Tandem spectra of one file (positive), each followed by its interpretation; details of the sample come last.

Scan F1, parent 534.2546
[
83.049 ... 45 <C5H7O+>
101.060 ... 27
111.044 ... 113 <C6H7O2+>
127.075 ... 20
129.055 ... 37
155.070 ... 377 <C8H11O3+>
173.081 ... 1000 <C8H13O4+>
217.107 ... 39
345.155 ... 32
517.228 ... 312 <C24H37O12+ loss of NH3>
]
Ion C24H40NO12+, likely [M+NH4]+ of C24H36O12; structure open. Elutes at 555 s.
Structure candidates for C24H36O12 [M+NH4]+, most likely first: O=C1CCCCC(=O)OCCOC(=O)CCCCC(=O)OCCOC(=O)CCCCC(=O)OCCO1 (in silico): 22% | other: 78%

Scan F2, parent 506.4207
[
81.070 ... 106 <C6H9+>
93.070 ... 94 <C7H9+>
95.086 ... 120 <C7H11+>
107.086 ... 122 <C8H11+>
109.101 ... 129 <C8H13+>
119.086 ... 96 <C9H11+>
121.101 ... 93 <C9H13+>
470.399 ... 176 <C31H52NO2+ loss of 2 H2O>
488.410 ... 938 <C31H54NO3+ loss of H2O>
506.420 ... 1000 <C31H56NO4+ precursor>
]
Ion formula C31H56NO4+; adduct and structure open. Elutes at 559 s.

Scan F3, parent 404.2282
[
83.049 ... 42 <C5H7O+>
101.060 ... 72 <C5H9O2+>
111.044 ... 195 <C6H7O2+>
129.055 ... 126 <C6H9O3+>
147.065 ... 39
169.086 ... 53 <C9H13O3+>
183.102 ... 34
187.097 ... 1000 <C9H15O4+>
241.143 ... 83 <C13H21O4+ loss of C6H13NO4>
387.202 ... 676 <C19H31O8+ loss of NH3>
]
Ion C19H34NO8+, likely [M+NH4]+ of C19H30O8; structure open. Elutes at 554 s.

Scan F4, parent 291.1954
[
133.101 ... 76 <C10H13+ loss of C8H14O3>
175.112 ... 117 <C12H15O+ loss of C6H12O2>
203.143 ... 91 <C14H19O+ loss of C4H8O2>
213.164 ... 97 <C16H21+ loss of C2H6O3>
228.131 ... 72
229.159 ... 131 <C16H21O+ loss of C2H6O2>
231.175 ... 289 <C16H23O+ loss of C2H4O2>
255.175 ... 149 <C18H23O+ loss of 2 H2O>
273.185 ... 1000 <C18H25O2+ loss of H2O>
291.195 ... 454 <C18H27O3+ precursor>
]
Ion C18H27O3+, likely [M+H]+ of C18H26O3; structure open. Elutes at 556 s.

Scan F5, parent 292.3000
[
81.070 ... 19 <C6H9+>
95.086 ... 22 <C7H11+ loss of C13H27N>
109.101 ... 24 <C8H13+ loss of C12H25N>
123.117 ... 12 <C9H15+ loss of C11H23N>
235.993 ... 13
257.153 ... 8
263.989 ... 8
274.188 ... 11
275.165 ... 9
292.300 ... 1000 <C20H38N+ precursor>
]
Ion formula C20H38N+; adduct and structure open. Elutes at 560 s.

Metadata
Source given for the study: environmental samples
Mass spectrometer: Q Exactive
Study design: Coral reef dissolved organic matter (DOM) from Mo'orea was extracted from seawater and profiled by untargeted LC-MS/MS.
Material: seawater DOM (PPL extract)
Method: Q Exactive LC-MS/MS, PPL extract
Setting: coral reef, Mo'orea
Study: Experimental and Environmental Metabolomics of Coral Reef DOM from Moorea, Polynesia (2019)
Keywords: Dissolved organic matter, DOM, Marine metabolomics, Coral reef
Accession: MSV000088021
